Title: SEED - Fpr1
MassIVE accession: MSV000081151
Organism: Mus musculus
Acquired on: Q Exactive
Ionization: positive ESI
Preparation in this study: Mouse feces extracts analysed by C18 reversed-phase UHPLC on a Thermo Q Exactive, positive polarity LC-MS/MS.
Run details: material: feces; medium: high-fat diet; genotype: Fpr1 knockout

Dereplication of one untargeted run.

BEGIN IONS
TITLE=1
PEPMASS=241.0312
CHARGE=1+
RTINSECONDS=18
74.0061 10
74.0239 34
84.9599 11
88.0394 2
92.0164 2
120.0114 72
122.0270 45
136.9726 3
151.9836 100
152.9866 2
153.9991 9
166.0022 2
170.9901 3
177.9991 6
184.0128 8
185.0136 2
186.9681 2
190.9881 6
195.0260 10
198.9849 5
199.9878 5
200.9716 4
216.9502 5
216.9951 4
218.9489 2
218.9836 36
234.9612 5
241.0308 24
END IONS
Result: Tentative: Cystine (C6H12N2O4S2, [M+H]+), NC(CSSCC(N)C(=O)O)C(=O)O, or a close isomer. (Organic acids and derivatives / Carboxylic acids and derivatives).
Annotated peaks: 241.0308 precursor; 195.0260 C5H11N2O2S2+ (CH2O2 lost); 177.9991 C5H8NO2S2+ (CH5NO2 lost); 153.9991 C3H8NO2S2+ (C3H5NO2 lost); 151.9836 C3H6NO2S2+ (C3H7NO2 lost); 136.9726 C3H5O2S2+; 122.0270 C3H8NO2S+; 120.0114 C3H6NO2S+; 92.0164 C2H6NOS+; 88.0394 C3H6NO2+; 74.0239 C2H4NO2+; 74.0061 C2H4NS+

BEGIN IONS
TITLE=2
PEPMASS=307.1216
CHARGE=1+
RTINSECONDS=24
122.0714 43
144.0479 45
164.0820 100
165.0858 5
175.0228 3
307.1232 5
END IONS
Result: C14H19N4O2S+; most likely C14H19N4O2S as [M]+. No structure assigned. Class: Diazines. Estimated probability 0.98.
Ranked candidates for C14H19N4O2S [M]+: CC(=O)Nc1nc(C)ncc1C[n+]1csc(CCO)c1C (in silico): 0.20; CC(=O)OCCc1sc[n+](Cc2cnc(C)nc2N)c1C: 0.09; CC(=O)Nc1ccc(C[n+]2csc(CCO)c2C)c(N)n1: 0.03; not listed: 0.68
Annotated peaks: 307.1232 precursor; 164.0820 C8H10N3O+; 144.0479 C6H10NOS+; 122.0714 C6H8N3+

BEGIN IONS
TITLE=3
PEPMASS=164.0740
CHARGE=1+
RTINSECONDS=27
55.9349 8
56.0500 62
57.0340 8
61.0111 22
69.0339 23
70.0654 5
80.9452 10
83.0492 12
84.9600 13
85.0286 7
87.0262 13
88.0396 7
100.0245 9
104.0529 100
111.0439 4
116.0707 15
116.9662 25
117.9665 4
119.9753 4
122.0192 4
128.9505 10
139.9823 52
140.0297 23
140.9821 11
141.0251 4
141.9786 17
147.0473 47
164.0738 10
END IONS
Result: The ion is C6H14NO2S+. Class: Carboxylic acids and derivatives. Estimated probability 1.00.
Annotated peaks: 164.0738 precursor; 147.0473 C6H11O2S+ (NH3 lost); 116.0707 C5H10NO2+ (CH4S lost); 104.0529 C4H10NS+ (C2H4O2 lost); 88.0396 C3H6NO2+ (C3H8S lost); 87.0262 C4H7S+ (C2H7NO2 lost); 85.0286 C4H5O2+ (C2H9NS lost); 83.0492 C5H7O+ (CH7NOS lost); 70.0654 C4H8N+ (C2H6O2S lost); 69.0339 C4H5O+ (C2H9NOS lost); 61.0111 C2H5S+; 57.0340 C3H5O+; 56.0500 C3H6N+

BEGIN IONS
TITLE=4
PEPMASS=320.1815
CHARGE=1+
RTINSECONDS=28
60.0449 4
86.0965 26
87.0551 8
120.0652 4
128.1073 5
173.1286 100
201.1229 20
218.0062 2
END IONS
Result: C13H26N3O6+; most likely C13H25N3O6 as [M+H]+. No structure assigned. Class: Polypeptides. Estimated probability 0.99.
Ranked candidates for C13H25N3O6 [M+H]+: Ser-Ile-Thr, CCC(C)C(NC(=O)C(N)CO)C(=O)NC(C(=O)O)C(C)O: 0.43; Ser-Leu-Thr, CC(C)CC(NC(=O)C(N)CO)C(=O)NC(C(=O)O)C(C)O: 0.07; not listed: 0.50
Annotated peaks: 201.1229 C9H17N2O3+; 173.1286 C8H17N2O2+; 128.1073 C7H14NO+; 120.0652 C4H10NO3+; 87.0551 C3H7N2O+; 86.0965 C5H12N+

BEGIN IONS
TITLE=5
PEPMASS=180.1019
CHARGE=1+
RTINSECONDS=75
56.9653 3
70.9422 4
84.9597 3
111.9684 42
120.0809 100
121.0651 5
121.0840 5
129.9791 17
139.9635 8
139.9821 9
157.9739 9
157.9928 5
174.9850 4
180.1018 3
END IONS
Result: Methyl l-phenylalaninate, COC(=O)C(N)Cc1ccccc1; C10H13NO2, [M+H]+. No standard was run. Class: Carboxylic acids and derivatives. Estimated probability 0.98.
Ranked candidates for C10H13NO2 [M+H]+: Methyl l-phenylalaninate, COC(=O)C(N)Cc1ccccc1: 0.98; not listed: 0.02
Annotated peaks: 180.1018 precursor; 121.0651 C8H9O+ (C2H5NO lost); 120.0809 C8H10N+ phenylalanine immonium

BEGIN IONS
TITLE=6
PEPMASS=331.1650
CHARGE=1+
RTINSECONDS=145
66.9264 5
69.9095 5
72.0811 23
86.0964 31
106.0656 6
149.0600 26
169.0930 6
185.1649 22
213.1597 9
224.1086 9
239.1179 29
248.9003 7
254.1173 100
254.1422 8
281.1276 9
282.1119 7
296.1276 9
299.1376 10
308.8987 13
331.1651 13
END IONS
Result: C18H23N2O4+ fits the precursor and fragments; [M+H]+ of C18H22N2O4. Structure not assigned.
Annotated peaks: 331.1651 precursor; 296.1276 C18H18NO3+ (H2O + NH3 lost); 282.1119 C17H16NO3+ (CH7NO lost); 281.1276 C17H17N2O2+ (CH6O2 lost); 254.1173 C16H16NO2+ (C2H7NO2 lost); 239.1179 C15H15N2O+ (C3H8O3 lost); 149.0600 C9H9O2+; 106.0656 C7H8N+; 86.0964 C5H12N+; 72.0811 C4H10N+

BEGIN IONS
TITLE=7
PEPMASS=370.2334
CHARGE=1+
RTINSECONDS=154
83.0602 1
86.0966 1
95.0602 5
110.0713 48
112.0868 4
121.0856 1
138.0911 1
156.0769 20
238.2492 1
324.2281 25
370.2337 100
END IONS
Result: Best ion formula, uncertain: C18H32N3O5+. Class: Carboxylic acids and derivatives. Estimated probability 0.84.
Annotated peaks: 370.2337 precursor; 324.2281 C17H30N3O3+ (CH2O2 lost); 156.0769 C6H10N3O2+; 112.0868 C5H10N3+; 110.0713 C5H8N3+; 95.0602 C5H7N2+

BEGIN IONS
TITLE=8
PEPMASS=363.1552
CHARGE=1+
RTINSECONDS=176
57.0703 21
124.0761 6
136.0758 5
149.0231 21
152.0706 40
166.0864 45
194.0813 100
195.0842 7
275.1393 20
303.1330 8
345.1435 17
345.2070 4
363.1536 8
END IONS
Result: Best ion formula, uncertain: C18H23N2O6+. Estimated probability 0.50.
Annotated peaks: 363.1536 precursor; 345.1435 C18H21N2O5+ (H2O lost); 303.1330 C16H19N2O4+ (C2H4O2 lost); 275.1393 C15H19N2O3+ (C3H4O3 lost); 194.0813 C10H12NO3+; 166.0864 C9H12NO2+; 152.0706 C8H10NO2+; 149.0231 C8H5O3+; 136.0758 C8H10NO+; 124.0761 C7H10NO+; 57.0703 C4H9+

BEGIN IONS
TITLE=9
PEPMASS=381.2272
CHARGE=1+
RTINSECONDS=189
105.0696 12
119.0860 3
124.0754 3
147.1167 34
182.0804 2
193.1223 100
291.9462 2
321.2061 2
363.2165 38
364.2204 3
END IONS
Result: Best formula C21H32O6 as [M+H]+; not identified further.
Annotated peaks: 363.2165 C21H31O5+ (H2O lost); 193.1223 C12H17O2+; 147.1167 C11H15+; 105.0696 C8H9+

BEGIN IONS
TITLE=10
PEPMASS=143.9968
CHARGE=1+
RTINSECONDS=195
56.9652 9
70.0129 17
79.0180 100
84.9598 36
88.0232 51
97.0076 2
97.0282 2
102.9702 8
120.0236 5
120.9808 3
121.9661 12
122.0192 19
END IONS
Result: No annotation.

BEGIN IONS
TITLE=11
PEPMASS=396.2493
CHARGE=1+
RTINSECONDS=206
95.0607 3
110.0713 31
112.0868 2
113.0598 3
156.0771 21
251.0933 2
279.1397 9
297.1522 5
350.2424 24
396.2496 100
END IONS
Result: C20H34N3O5+; most likely C20H33N3O5 as [M+H]+. No structure assigned. Class: Carboxylic acids and derivatives. Estimated probability 0.94.
Ranked candidates for C20H33N3O5 [M+H]+: O=C(O)CCCCCCCCCCCCC(=O)NC(Cc1cnc[nH]1)C(=O)O (in silico): 0.20; not listed: 0.80
Annotated peaks: 396.2496 precursor; 156.0771 C6H10N3O2+; 113.0598 C6H9O2+; 112.0868 C5H10N3+; 110.0713 C5H8N3+; 95.0607 C5H7N2+

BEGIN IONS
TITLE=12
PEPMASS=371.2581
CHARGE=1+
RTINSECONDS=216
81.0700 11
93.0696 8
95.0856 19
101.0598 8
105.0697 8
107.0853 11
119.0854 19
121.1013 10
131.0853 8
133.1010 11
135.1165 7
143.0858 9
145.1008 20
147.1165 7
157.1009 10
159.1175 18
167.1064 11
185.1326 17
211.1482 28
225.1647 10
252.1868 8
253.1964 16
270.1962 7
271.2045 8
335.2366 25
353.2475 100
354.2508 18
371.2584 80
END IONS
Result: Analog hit: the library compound | CC(C=CC(=O)O)C1CCC2C3C(O)CC4CC(O)CCC4(C)C3CCC12C | [M+H-H2O]+ | delta -2.0157 | -H2. That gives C24H35O3+. The formula is firmer than the structure.
Annotated peaks: 371.2584 precursor; 353.2475 C24H33O2+ (H2O lost); 335.2366 C24H31O+ (2 H2O lost); 225.1647 C17H21+; 211.1482 C16H19+; 185.1326 C14H17+; 159.1175 C12H15+; 157.1009 C12H13+; 147.1165 C11H15+; 145.1008 C11H13+; 143.0858 C11H11+; 135.1165 C10H15+; 133.1010 C10H13+; 131.0853 C10H11+; 121.1013 C9H13+; 119.0854 C9H11+; 107.0853 C8H11+; 105.0697 C8H9+; 95.0856 C7H11+; 93.0696 C7H9+

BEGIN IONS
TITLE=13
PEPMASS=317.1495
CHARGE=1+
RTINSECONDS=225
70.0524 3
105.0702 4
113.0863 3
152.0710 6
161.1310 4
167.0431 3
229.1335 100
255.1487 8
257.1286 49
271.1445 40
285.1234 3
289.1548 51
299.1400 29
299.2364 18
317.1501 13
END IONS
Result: C17H21N2O4+; most likely C17H20N2O4 as [M+H]+. No structure assigned. Class: Tetrapyrroles and derivatives. Estimated probability 0.85.
Ranked candidates for C17H20N2O4 [M+H]+: CCC1=C(C)C(=O)NC1=Cc1[nH]c(C=O)c(CCC(=O)O)c1C (in silico): 0.11; CCC1=C(C)C(=Cc2[nH]c(C=O)c(CCC(=O)O)c2C)NC1=O (in silico): 0.05; not listed: 0.84
Annotated peaks: 317.1501 precursor; 299.1400 C17H19N2O3+ (H2O lost); 289.1548 C16H21N2O3+ (CO lost); 271.1445 C16H19N2O2+ (CH2O2 lost); 257.1286 C15H17N2O2+ (C2H4O2 lost); 255.1487 C16H19N2O+ (CH2O3 lost); 229.1335 C14H17N2O+ (C3H4O3 lost); 152.0710 C8H10NO2+

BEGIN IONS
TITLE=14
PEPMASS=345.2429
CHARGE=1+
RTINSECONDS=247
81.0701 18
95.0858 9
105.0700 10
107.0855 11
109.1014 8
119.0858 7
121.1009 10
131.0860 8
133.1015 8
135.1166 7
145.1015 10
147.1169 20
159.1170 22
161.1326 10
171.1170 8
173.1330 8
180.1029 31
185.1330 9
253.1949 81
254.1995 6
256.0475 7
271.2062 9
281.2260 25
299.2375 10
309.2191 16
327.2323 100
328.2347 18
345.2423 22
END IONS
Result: The ion is C22H33O3+. Estimated probability 1.00.
Ranked candidates: Dinorhyocholic acid, CC(C(=O)O)C1CCC2C3C(O)C(O)C4CC(O)CCC4(C)C3CCC12C as [M+H-2H2O]+: 0.17; CC1C(=O)OC2CC3C4CCC5CC6OC6CC5(C)C4CCC3(C)C21 as [M+H]+: 0.09; CC1C(=O)OC2CC3C4CCC5CC(O)C(O)CC5(C)C4CCC3(C)C21 as [M+H-H2O]+: 0.07; CC(C(=O)O)C1CCC2C3CC(=O)C45CC4CCC5(C)C3CCC12C as [M+H]+: 0.04; CC1C(=O)OC2CC3C4CCC5CC(=O)CCC5(C)C4CCC3(C)C21 as [M+H]+: 0.04; not listed: 0.59
Annotated peaks: 345.2423 precursor; 327.2323 C22H31O2+ (H2O lost); 299.2375 C21H31O+ (CH2O2 lost); 281.2260 C21H29+ (CH2O2 + H2O lost); 271.2062 C19H27O+ (C3H6O2 lost); 253.1949 C19H25+ (C3H8O3 lost); 185.1330 C14H17+; 173.1330 C13H17+; 171.1170 C13H15+; 161.1326 C12H17+; 159.1170 C12H15+; 147.1169 C11H15+; 145.1015 C11H13+; 135.1166 C10H15+; 133.1015 C10H13+; 131.0860 C10H11+; 121.1009 C9H13+; 119.0858 C9H11+; 109.1014 C8H13+; 107.0855 C8H11+; 105.0700 C8H9+; 95.0858 C7H11+; 81.0701 C6H9+

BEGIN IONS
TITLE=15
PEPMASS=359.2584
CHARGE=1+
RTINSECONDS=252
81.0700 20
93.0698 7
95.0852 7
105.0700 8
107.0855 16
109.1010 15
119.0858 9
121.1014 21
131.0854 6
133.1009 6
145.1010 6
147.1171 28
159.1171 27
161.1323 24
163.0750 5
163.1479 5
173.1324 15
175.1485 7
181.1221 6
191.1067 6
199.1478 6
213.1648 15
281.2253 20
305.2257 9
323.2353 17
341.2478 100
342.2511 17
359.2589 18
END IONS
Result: Level 3: related to the [M+H-2H2O]+ ion of Muricholic acid, CC(CCC(=O)O)C1CCC2C3C(O)C(O)C4CC(O)CCC4(C)C3CCC12C, with -CH2 (-14.0157 Da). That gives C23H35O3+. The link is tentative.
Annotated peaks: 359.2589 precursor; 341.2478 C23H33O2+ (H2O lost); 305.2257 C23H29+ (3 H2O lost); 199.1478 C15H19+; 181.1221 C11H17O2+; 175.1485 C13H19+; 173.1324 C13H17+; 161.1323 C12H17+; 159.1171 C12H15+; 147.1171 C11H15+; 145.1010 C11H13+; 133.1009 C10H13+; 131.0854 C10H11+; 121.1014 C9H13+; 119.0858 C9H11+; 109.1010 C8H13+; 107.0855 C8H11+; 105.0700 C8H9+; 95.0852 C7H11+; 93.0698 C7H9+; 81.0700 C6H9+

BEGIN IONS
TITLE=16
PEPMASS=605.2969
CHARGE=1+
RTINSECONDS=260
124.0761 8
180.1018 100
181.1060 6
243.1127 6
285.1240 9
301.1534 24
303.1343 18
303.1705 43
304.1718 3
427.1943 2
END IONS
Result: The ion is C33H41N4O7+. Class: Tetrapyrroles and derivatives. Estimated probability 0.90.
Annotated peaks: 303.1705 C17H23N2O3+; 303.1343 C16H19N2O4+; 285.1240 C16H17N2O3+; 243.1127 C14H15N2O2+; 180.1018 C10H14NO2+; 124.0761 C7H10NO+

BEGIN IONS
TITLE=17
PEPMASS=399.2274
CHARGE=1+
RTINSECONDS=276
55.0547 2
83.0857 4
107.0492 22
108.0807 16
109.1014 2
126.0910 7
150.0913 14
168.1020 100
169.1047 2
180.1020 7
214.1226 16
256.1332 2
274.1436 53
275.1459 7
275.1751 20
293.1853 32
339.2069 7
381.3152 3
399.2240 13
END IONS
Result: C23H31N2O4+; most likely C23H30N2O4 as [M+H]+. No structure assigned. Estimated probability 0.83.
Annotated peaks: 399.2240 precursor; 339.2069 C21H27N2O2+ (C2H4O2 lost); 293.1853 C16H25N2O3+; 275.1751 C16H23N2O2+; 274.1436 C16H20NO3+; 214.1226 C14H16NO+; 180.1020 C10H14NO2+; 168.1020 C9H14NO2+; 150.0913 C9H12NO+; 126.0910 C7H12NO+; 108.0807 C7H10N+; 107.0492 C7H7O+; 83.0857 C6H11+

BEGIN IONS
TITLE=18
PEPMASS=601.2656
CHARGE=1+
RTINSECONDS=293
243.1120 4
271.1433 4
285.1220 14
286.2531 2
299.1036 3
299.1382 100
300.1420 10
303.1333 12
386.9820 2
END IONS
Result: The ion is C33H37N4O7+. Class: Tetrapyrroles and derivatives. Estimated probability 0.95.
Annotated peaks: 303.1333 C16H19N2O4+; 299.1382 C17H19N2O3+

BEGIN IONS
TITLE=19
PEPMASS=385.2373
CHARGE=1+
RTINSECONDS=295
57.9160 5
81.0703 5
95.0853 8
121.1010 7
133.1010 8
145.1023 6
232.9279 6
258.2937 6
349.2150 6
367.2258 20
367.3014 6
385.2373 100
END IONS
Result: The ion is C24H33O4+. Estimated probability 0.99.
Annotated peaks: 385.2373 precursor; 367.2258 C24H31O3+ (H2O lost); 349.2150 C24H29O2+ (2 H2O lost); 133.1010 C10H13+; 121.1010 C9H13+; 95.0853 C7H11+; 81.0703 C6H9+

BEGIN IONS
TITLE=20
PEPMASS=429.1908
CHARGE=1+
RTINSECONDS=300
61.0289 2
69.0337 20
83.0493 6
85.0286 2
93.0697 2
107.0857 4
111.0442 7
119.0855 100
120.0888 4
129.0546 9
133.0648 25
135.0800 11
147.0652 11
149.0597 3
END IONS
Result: The ion is C24H29O7+. Estimated probability 0.94.
Annotated peaks: 147.0652 C6H11O4+; 135.0800 C9H11O+; 133.0648 C9H9O+; 129.0546 C6H9O3+; 119.0855 C9H11+; 111.0442 C6H7O2+; 83.0493 C5H7O+; 69.0337 C4H5O+

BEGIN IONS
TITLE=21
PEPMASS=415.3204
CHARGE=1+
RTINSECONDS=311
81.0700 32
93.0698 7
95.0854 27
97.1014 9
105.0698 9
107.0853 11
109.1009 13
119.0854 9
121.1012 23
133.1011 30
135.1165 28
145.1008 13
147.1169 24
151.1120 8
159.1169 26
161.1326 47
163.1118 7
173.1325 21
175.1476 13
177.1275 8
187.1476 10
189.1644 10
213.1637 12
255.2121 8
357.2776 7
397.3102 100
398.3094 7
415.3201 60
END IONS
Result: Level 3: related to the [M+H-2H2O]+ ion of Muricholic acid, CC(CCC(=O)O)C1CCC2C3C(O)C(O)C4CC(O)CCC4(C)C3CCC12C, with +C3H6 (+42.0470 Da). That gives C27H43O3+. The scaffold is a hypothesis.
Annotated peaks: 415.3201 precursor; 397.3102 C27H41O2+ (H2O lost); 213.1637 C16H21+; 189.1644 C14H21+; 187.1476 C14H19+; 177.1275 C12H17O+; 175.1476 C13H19+; 173.1325 C13H17+; 163.1118 C11H15O+; 161.1326 C12H17+; 159.1169 C12H15+; 147.1169 C11H15+; 145.1008 C11H13+; 135.1165 C10H15+; 133.1011 C10H13+; 121.1012 C9H13+; 119.0854 C9H11+; 109.1009 C8H13+; 107.0853 C8H11+; 105.0698 C8H9+; 97.1014 C7H13+; 95.0854 C7H11+; 93.0698 C7H9+; 81.0700 C6H9+

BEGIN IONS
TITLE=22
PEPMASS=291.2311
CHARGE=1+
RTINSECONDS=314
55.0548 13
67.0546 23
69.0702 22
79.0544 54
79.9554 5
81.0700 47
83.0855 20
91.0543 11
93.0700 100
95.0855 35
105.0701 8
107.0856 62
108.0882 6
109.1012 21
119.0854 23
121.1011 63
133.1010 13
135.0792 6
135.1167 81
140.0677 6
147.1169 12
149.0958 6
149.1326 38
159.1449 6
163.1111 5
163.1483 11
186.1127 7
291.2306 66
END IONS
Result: The ion is C19H31O2+. Class: Fatty Acyls. Estimated probability 1.00.
Annotated peaks: 291.2306 precursor; 163.1483 C12H19+; 163.1111 C11H15O+; 149.1326 C11H17+; 149.0958 C10H13O+; 147.1169 C11H15+; 135.1167 C10H15+; 133.1010 C10H13+; 121.1011 C9H13+; 119.0854 C9H11+; 109.1012 C8H13+; 107.0856 C8H11+; 105.0701 C8H9+; 95.0855 C7H11+; 93.0700 C7H9+; 91.0543 C7H7+; 83.0855 C6H11+; 81.0700 C6H9+; 79.0544 C6H7+; 69.0702 C5H9+; 67.0546 C5H7+; 55.0548 C4H7+
